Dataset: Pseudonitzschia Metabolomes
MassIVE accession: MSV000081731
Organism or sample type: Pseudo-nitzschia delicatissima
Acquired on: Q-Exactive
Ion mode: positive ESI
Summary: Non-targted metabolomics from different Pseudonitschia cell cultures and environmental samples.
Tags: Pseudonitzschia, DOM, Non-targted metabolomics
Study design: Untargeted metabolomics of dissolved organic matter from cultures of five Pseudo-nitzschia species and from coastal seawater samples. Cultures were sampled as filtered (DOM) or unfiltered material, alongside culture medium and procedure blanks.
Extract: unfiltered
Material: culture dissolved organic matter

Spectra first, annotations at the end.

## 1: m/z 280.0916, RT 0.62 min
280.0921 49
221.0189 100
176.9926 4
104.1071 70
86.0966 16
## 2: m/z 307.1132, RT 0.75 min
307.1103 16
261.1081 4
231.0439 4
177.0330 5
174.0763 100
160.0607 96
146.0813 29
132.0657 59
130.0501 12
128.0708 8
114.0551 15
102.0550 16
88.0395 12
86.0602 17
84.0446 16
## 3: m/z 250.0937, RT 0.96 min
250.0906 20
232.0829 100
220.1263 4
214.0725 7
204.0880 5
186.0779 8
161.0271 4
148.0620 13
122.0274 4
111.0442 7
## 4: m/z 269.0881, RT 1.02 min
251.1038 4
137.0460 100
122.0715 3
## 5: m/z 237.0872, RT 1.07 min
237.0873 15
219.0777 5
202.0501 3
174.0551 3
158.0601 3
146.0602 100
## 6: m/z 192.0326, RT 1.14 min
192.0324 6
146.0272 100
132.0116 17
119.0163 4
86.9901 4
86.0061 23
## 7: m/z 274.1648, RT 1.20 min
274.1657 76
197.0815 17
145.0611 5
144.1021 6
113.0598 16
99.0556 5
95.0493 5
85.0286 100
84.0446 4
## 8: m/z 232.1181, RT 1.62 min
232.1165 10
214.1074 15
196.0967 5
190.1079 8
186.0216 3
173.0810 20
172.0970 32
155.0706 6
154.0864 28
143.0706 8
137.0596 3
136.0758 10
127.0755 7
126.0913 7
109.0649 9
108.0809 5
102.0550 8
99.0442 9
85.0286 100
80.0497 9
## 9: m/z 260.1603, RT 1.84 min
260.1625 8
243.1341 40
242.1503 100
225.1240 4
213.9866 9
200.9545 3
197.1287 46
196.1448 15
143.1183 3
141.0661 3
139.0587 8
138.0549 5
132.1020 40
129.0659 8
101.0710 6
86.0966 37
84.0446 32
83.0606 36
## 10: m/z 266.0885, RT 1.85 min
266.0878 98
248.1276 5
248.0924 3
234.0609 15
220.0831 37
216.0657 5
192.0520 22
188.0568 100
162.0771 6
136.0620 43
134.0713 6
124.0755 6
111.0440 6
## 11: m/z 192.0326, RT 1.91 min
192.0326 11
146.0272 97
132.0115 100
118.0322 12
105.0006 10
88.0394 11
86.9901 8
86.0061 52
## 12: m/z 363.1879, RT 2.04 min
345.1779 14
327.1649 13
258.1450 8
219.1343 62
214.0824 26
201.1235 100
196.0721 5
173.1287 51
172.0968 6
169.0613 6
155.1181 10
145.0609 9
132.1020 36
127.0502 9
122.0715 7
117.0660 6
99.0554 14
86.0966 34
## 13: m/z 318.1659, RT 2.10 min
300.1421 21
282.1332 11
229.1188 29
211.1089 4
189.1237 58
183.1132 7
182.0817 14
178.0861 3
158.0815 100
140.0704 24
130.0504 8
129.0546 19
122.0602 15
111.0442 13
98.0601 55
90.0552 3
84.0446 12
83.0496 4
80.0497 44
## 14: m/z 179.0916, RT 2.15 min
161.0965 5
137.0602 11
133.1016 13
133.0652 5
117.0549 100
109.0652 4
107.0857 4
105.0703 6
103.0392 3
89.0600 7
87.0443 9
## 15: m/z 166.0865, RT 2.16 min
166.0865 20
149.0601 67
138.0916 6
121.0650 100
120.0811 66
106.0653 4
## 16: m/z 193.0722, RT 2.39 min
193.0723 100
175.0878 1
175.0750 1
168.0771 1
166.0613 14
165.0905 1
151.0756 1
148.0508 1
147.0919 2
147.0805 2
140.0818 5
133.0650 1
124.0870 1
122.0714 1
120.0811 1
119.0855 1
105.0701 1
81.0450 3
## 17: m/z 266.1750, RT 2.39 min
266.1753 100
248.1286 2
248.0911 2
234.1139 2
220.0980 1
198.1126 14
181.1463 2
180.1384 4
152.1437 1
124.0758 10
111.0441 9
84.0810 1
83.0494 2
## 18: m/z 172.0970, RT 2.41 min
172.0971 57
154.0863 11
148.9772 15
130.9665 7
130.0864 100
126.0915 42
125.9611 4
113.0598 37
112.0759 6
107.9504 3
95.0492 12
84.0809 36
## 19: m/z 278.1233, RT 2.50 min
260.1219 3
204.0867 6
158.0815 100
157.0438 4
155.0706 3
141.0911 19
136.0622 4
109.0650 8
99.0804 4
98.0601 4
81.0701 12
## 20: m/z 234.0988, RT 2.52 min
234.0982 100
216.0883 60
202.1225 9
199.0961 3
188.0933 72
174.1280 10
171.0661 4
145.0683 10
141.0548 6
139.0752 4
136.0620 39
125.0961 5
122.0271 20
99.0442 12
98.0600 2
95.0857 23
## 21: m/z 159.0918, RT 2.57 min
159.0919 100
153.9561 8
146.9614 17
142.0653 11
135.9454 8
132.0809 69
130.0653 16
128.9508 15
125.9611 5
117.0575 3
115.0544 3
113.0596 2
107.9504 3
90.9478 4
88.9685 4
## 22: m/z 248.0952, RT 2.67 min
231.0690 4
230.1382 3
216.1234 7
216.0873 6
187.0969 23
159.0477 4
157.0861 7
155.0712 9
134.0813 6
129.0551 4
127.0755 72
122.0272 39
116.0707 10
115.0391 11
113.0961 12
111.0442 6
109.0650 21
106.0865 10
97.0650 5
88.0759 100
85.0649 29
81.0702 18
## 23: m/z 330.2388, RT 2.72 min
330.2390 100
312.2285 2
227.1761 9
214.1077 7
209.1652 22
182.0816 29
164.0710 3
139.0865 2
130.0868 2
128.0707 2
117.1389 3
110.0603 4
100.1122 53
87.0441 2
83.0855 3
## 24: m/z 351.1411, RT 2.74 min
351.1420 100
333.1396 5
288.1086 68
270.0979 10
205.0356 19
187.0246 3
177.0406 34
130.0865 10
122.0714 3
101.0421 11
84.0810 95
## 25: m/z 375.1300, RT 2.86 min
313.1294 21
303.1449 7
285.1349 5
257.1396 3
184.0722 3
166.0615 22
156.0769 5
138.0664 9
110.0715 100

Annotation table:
1 (280.0916): C8H20NO6P, seen as [M+Na]+; assigned to Glycero-3-phosphocholine, C[N+](C)(C)CCOP(=O)([O-])OCC(O)CO. Likely class: Glycerophospholipids. Confidence 0.98.
Peak assignments: 86.0966: C5H12N+; 104.1071: C5H14NO+ choline; 221.0189: C5H11NaO6P+ loss of C3H9N; 280.0921: C8H20NNaO6P+ precursor
Possible structures for C8H20NO6P [M+Na]+ (probability): 0.98 Glycero-3-phosphocholine, C[N+](C)(C)CCOP(=O)([O-])OCC(O)CO; 0.02 something else
2 (307.1132): Ion C11H19N2O8+, likely [M+H]+ of C11H18N2O8; structure open. Likely class: Carboxylic acids and derivatives. Confidence 0.99.
Peak assignments: 84.0446: C4H6NO+; 86.0602: C4H8NO+; 88.0395: C3H6NO2+; 102.0550: C4H8NO2+; 114.0551: C5H8NO2+; 128.0708: C6H10NO2+; 130.0501: C5H8NO3+; 132.0657: C5H10NO3+; 146.0813: C6H12NO3+; 160.0607: C6H10NO4+; 174.0763: C7H12NO4+
Possible structures for C11H18N2O8 [M+H]+ (probability): 0.14 CC(C(=O)O)N(CCN(CC(=O)O)CC(=O)O)CC(=O)O; 0.04 COC(=O)CN(CCN(CC(=O)O)CC(=O)O)CC(=O)O (in silico); 0.03 CC(CN(CC(=O)O)CC(=O)O)N(CC(=O)O)CC(=O)O; 0.79 something else
3 (250.0937): Ion C10H12N5O3+, likely [M+H]+ of C10H11N5O3; structure open.
Peak assignments: 111.0442: C6H7O2+; 148.0620: C6H6N5+; 186.0779: C9H8N5+ loss of CH2O2 + H2O; 204.0880: C9H10N5O+ loss of CH2O2; 214.0725: C10H8N5O+ loss of 2 H2O; 232.0829: C10H10N5O2+ loss of H2O
Possible structures for C10H11N5O3 [M+H]+ (probability): 0.08 O=C(O)C(=CCNc1ncnc2nc[nH]c12)CO (in silico); 0.06 8,5'-Cyclo-2'-deoxyadenosine, Nc1ncnc2c1nc1n2C2CC(O)C(O2)C1O; 0.86 something else
4 (269.0881): C10H13N4O5+ fits the precursor and fragments; [M+H]+ of C10H12N4O5. Structure not assigned.
Peak assignments: 137.0460: C5H5N4O+
5 (237.0872): Ion formula C11H13N2O4+; adduct and structure open. Confidence 0.99.
Peak assignments: 146.0602: C9H8NO+ loss of C2H5NO3; 219.0777: C11H11N2O3+ loss of H2O; 237.0873: C11H13N2O4+ precursor
Possible structures for C11H12N2O4 [M+H]+ (probability): 0.34 3-(3-hydroxy-2-oxo-2,3-dihydro-1H-indol-3-yl)-alanine, NC(CC1(O)C(=O)Nc2ccccc21)C(=O)O; 0.06 O=C(O)C(Cc1c[nH]c2ccc(O)cc12)NO; 0.04 Formylkynurenine, NC(CC(=O)c1ccccc1NC=O)C(=O)O; 0.56 something else
6 (192.0326): Ion C6H10NO4S+, likely [M+H]+ of C6H9NO4S; structure open. Likely class: Carboxylic acids and derivatives.
Peak assignments: 86.0061: C3H4NS+; 132.0116: C4H6NO2S+ loss of C2H4O2; 146.0272: C5H8NO2S+ loss of CH2O2; 192.0324: C6H10NO4S+ precursor
Possible structures for C6H9NO4S [M+H]+ (probability): 0.32 4-methoxycarbonyl-1,3-thiazolidine-2-carboxylic acid, COC(=O)C1CSC(C(=O)O)N1; 0.14 2-(carboxymethyl)-1,3-thiazolidine-4-carboxylic acid, O=C(O)CC1NC(C(=O)O)CS1; 0.05 2-methoxycarbonyl-1,3-thiazolidine-4-carboxylic acid, COC(=O)C1NC(C(=O)O)CS1; 0.03 thiomorpholine-3,5-dicarboxylic acid, O=C(O)C1CSCC(C(=O)O)N1; 0.46 something else
7 (274.1648): Level 3: CAR 6:1;O | C13H23NO5 | [M+H]+.
Peak assignments: 85.0286: C4H5O2+; 95.0493: C6H7O+; 113.0598: C6H9O2+; 144.1021: C7H14NO2+; 197.0815: C10H13O4+ loss of C3H11NO; 274.1657: C13H24NO5+ precursor
8 (232.1181): Ion C10H18NO5+, likely [M+H]+ of C10H17NO5; structure open.
Peak assignments: 80.0497: C5H6N+; 85.0286: C4H5O2+; 99.0442: C5H7O2+; 102.0550: C4H8NO2+; 108.0809: C7H10N+; 109.0649: C7H9O+; 126.0913: C7H12NO+; 127.0755: C7H11O2+; 136.0758: C8H10NO+ loss of C2H8O4; 143.0706: C7H11O3+ loss of C3H7NO2; 154.0864: C8H12NO2+ loss of C2H6O3; 155.0706: C8H11O3+ loss of C2H7NO2; 172.0970: C8H14NO3+ loss of C2H4O2; 173.0810: C8H13O4+ loss of C2H5NO; 190.1079: C8H16NO4+ loss of C2H2O; 196.0967: C10H14NO3+ loss of 2 H2O; 214.1074: C10H16NO4+ loss of H2O; 232.1165: C10H18NO5+ precursor
9 (260.1603): Ion C11H22N3O4+, likely [M+H]+ of C11H21N3O4; structure open. Likely class: Carboxylic acids and derivatives. Confidence 0.98.
Peak assignments: 83.0606: C4H7N2+; 84.0446: C4H6NO+; 86.0966: C5H12N+; 101.0710: C4H9N2O+; 129.0659: C5H9N2O2+; 132.1020: C6H14NO2+; 138.0549: C7H8NO2+; 196.1448: C10H18N3O+ loss of CH2O2 + H2O; 197.1287: C10H17N2O2+ loss of CH5NO2; 225.1240: C11H17N2O3+ loss of H2O + NH3; 242.1503: C11H20N3O3+ loss of H2O; 243.1341: C11H19N2O4+ loss of NH3; 260.1625: C11H22N3O4+ precursor
Possible structures for C11H21N3O4 [M+H]+ (probability): 0.10 Gln-Ile, CCC(C)C(NC(=O)C(N)CCC(N)=O)C(=O)O; 0.06 Gln-Leu, CC(C)CC(NC(=O)C(N)CCC(N)=O)C(=O)O; 0.84 something else
10 (266.0885): Ion C10H12N5O4+, likely [M+H]+ of C10H11N5O4; structure open. Likely class: Carboxylic acids and derivatives. Confidence 0.96.
Peak assignments: 111.0440: C6H7O2+; 124.0755: C7H10NO+; 134.0713: C7H8N3+; 136.0620: C5H6N5+; 188.0568: C8H6N5O+ loss of C2H6O3; 192.0520: C7H6N5O2+ loss of C3H6O2; 220.0831: C9H10N5O2+ loss of CH2O2; 266.0878: C10H12N5O4+ precursor
Possible structures for C10H11N5O4 [M+H]+ (probability): 0.10 COC(=O)CC(Nc1ncnc2nc[nH]c12)C(=O)O (in silico); 0.04 2-(7H-purin-6-ylamino)pentanedioic acid, O=C(O)CCC(Nc1ncnc2nc[nH]c12)C(=O)O; 0.86 something else
11 (192.0326): Ion C6H10NO4S+, likely [M+H]+ of C6H9NO4S; structure open. Likely class: Carboxylic acids and derivatives.
Peak assignments: 86.0061: C3H4NS+; 86.9901: C3H3OS+; 88.0394: C3H6NO2+; 105.0006: C3H5O2S+ loss of C3H5NO2; 118.0322: C4H8NOS+ loss of C2H2O3; 132.0115: C4H6NO2S+ loss of C2H4O2; 146.0272: C5H8NO2S+ loss of CH2O2; 192.0326: C6H10NO4S+ precursor
Possible structures for C6H9NO4S [M+H]+ (probability): 0.30 2-(carboxymethyl)-1,3-thiazolidine-4-carboxylic acid, O=C(O)CC1NC(C(=O)O)CS1; 0.26 2-methoxycarbonyl-1,3-thiazolidine-4-carboxylic acid, COC(=O)C1NC(C(=O)O)CS1; 0.44 something else
12 (363.1879): Ion C14H27N4O7+, likely [M+H]+ of C14H26N4O7; structure open. Likely class: Polypeptides. Confidence 0.99.
Peak assignments: 86.0966: C5H12N+; 99.0554: C4H7N2O+; 117.0660: C4H9N2O2+; 122.0715: C6H8N3+; 127.0502: C5H7N2O2+; 132.1020: C6H14NO2+; 145.0609: C5H9N2O3+; 155.1181: C8H15N2O+; 169.0613: C7H9N2O3+; 172.0968: C8H14NO3+; 173.1287: C8H17N2O2+; 196.0721: C8H10N3O3+; 201.1235: C9H17N2O3+; 214.0824: C8H12N3O4+; 219.1343: C9H19N2O4+; 258.1450: C11H20N3O4+; 345.1779: C14H25N4O6+ loss of H2O
13 (318.1659): Ion formula C13H24N3O6+; adduct and structure open.
Peak assignments: 80.0497: C5H6N+; 84.0446: C4H6NO+; 98.0601: C5H8NO+; 111.0442: C6H7O2+; 122.0602: C7H8NO+; 129.0546: C6H9O3+; 130.0504: C5H8NO3+; 140.0704: C7H10NO2+; 158.0815: C7H12NO3+; 182.0817: C9H12NO3+; 183.1132: C9H15N2O2+; 189.1237: C8H17N2O3+; 229.1188: C10H17N2O4+ loss of C3H7NO2
14 (179.0916): Ion C7H15O5+, likely [M+H]+ of C7H14O5; structure open.
Peak assignments: 87.0443: C4H7O2+ loss of C3H8O3; 89.0600: C4H9O2+ loss of C3H6O3; 117.0549: C5H9O3+ loss of C2H6O2
15 (166.0865): Ion C9H12NO2+, likely [M+H]+ of C9H11NO2; structure open. Likely class: Carboxylic acids and derivatives. Confidence 0.99.
Peak assignments: 106.0653: C7H8N+ loss of C2H4O2; 120.0811: C8H10N+ loss of CH2O2; 121.0650: C8H9O+ loss of CH3NO; 138.0916: C8H12NO+ loss of CO; 149.0601: C9H9O2+ loss of NH3; 166.0865: C9H12NO2+ precursor
16 (193.0722): Ion formula C8H9N4O2+; adduct and structure open. Confidence 0.96.
Peak assignments: 81.0450: C4H5N2+; 122.0714: C6H8N3+ loss of C2HNO2; 148.0508: C7H6N3O+ loss of CH3NO; 166.0613: C7H8N3O2+ loss of HCN; 193.0723: C8H9N4O2+ precursor
Possible structures for C8H8N4O2 [M+H]+ (probability): 0.23 6,7-dimethyl-1H-pteridine-2,4-dione, Cc1nc2[nH]c(=O)[nH]c(=O)c2nc1C; 0.16 7,8-dimethylpteridine-2,4-dione, Cc1cnc2c(=O)[nH]c(=O)nc-2n1C; 0.03 1,6-dimethylpteridine-2,4-dione, Cc1cnc2c(n1)c(=O)[nH]c(=O)n2C; 0.03 Cc1cn(C)c2nc(=O)[nH]c(=O)c-2n1 (in silico); 0.55 something else
17 (266.1750): Best ion formula, uncertain: C15H24NO3+.
Peak assignments: 83.0494: C5H7O+; 84.0810: C5H10N+; 111.0441: C6H7O2+; 124.0758: C7H10NO+; 180.1384: C11H18NO+ loss of C4H6O2; 198.1126: C10H16NO3+ loss of C5H8; 266.1753: C15H24NO3+ precursor
18 (172.0970): Ion C8H14NO3+, likely [M+H]+ of C8H13NO3; structure open.
Peak assignments: 84.0809: C5H10N+ loss of C3H4O3; 95.0492: C6H7O+ loss of C2H7NO2; 112.0759: C6H10NO+ loss of C2H4O2; 113.0598: C6H9O2+ loss of C2H5NO; 126.0915: C7H12NO+ loss of CH2O2; 130.0864: C6H12NO2+ loss of C2H2O; 154.0863: C8H12NO2+ loss of H2O; 172.0971: C8H14NO3+ precursor
19 (278.1233): Ion C11H20NO7+, likely [M+H]+ of C11H19NO7; structure open. Likely class: Carboxylic acids and derivatives.
Peak assignments: 81.0701: C6H9+; 99.0804: C6H11O+; 109.0650: C7H9O+; 141.0911: C8H13O2+; 158.0815: C7H12NO3+; 204.0867: C8H14NO5+ loss of C3H6O2
20 (234.0988): Ion C10H12N5O2+, likely [M+H]+ of C10H11N5O2; structure open.
Peak assignments: 95.0857: C7H11+; 99.0442: C5H7O2+; 136.0620: C5H6N5+ loss of C5H6O2; 171.0661: C9H7N4+ loss of CH5NO2; 188.0933: C9H10N5+ loss of CH2O2; 216.0883: C10H10N5O+ loss of H2O; 234.0982: C10H12N5O2+ precursor
Possible structures for C10H11N5O2 [M+H]+ (probability): 0.13 2-methyl-4-(7H-purin-6-ylamino)but-2-enoic acid, CC(=CCNc1ncnc2nc[nH]c12)C(=O)O (in silico); 0.87 something else
21 (159.0918): Ion formula C10H11N2+; adduct and structure open. Confidence 1.00.
Peak assignments: 115.0544: C9H7+ loss of CH4N2; 130.0653: C9H8N+ loss of CH3N; 132.0809: C9H10N+ loss of HCN; 142.0653: C10H8N+ loss of NH3; 159.0919: C10H11N2+ precursor
22 (248.0952): Ion C10H18NO4S+, likely [M+H]+ of C10H17NO4S; structure open. Confidence 0.96.
Peak assignments: 81.0702: C6H9+; 85.0649: C5H9O+; 88.0759: C4H10NO+; 97.0650: C6H9O+; 106.0865: C4H12NO2+; 109.0650: C7H9O+; 111.0442: C6H7O2+; 113.0961: C7H13O+; 115.0391: C5H7O3+; 116.0707: C5H10NO2+; 122.0272: C3H8NO2S+; 127.0755: C7H11O2+; 129.0551: C6H9O3+; 134.0813: C5H12NO3+; 155.0712: C8H11O3+ loss of C2H7NOS; 157.0861: C8H13O3+ loss of C2H5NOS; 159.0477: C7H11O2S+ loss of C3H7NO2; 187.0969: C9H15O4+ loss of CH3NS; 216.1234: C10H18NO4+ loss of S; 231.0690: C10H15O4S+ loss of NH3
23 (330.2388): Ion C16H32N3O4+, likely [M+H]+ of C16H31N3O4; structure open. Likely class: Carboxylic acids and derivatives.
Peak assignments: 83.0855: C6H11+; 100.1122: C6H14N+; 110.0603: C6H8NO+; 117.1389: C6H17N2+; 139.0865: C7H11N2O+; 164.0710: C9H10NO2+; 209.1652: C12H21N2O+; 214.1077: C10H16NO4+; 227.1761: C12H23N2O2+; 330.2390: C16H32N3O4+ precursor
24 (351.1411): Ion C14H27N2O4S2+, likely [M+H]+ of C14H26N2O4S2; structure open. Confidence 0.93.
Peak assignments: 84.0810: C5H10N+; 101.0421: C5H9S+; 130.0865: C6H12NO2+; 177.0406: C7H13OS2+; 205.0356: C8H13O2S2+; 270.0979: C13H20NOS2+ loss of CH7NO3; 288.1086: C13H22NO2S2+ loss of CH5NO2; 351.1420: C14H27N2O4S2+ precursor
25 (375.1300): Ion C17H19N4O6+, likely [M+H]+ of C17H18N4O6; structure open. Likely class: Carboxylic acids and derivatives. Confidence 0.97.
Peak assignments: 110.0715: C5H8N3+; 138.0664: C6H8N3O+; 156.0769: C6H10N3O2+; 166.0615: C7H8N3O2+; 285.1349: C15H17N4O2+ loss of C2H2O4; 303.1449: C15H19N4O3+ loss of C2O3; 313.1294: C16H17N4O3+ loss of CH2O3
Possible structures for C17H18N4O6 [M+H]+ (probability): 0.11 O=C(O)C(=O)NC(Cc1cnc[nH]1)C(=O)NC(Cc1ccccc1)C(=O)O (in silico); 0.89 something else
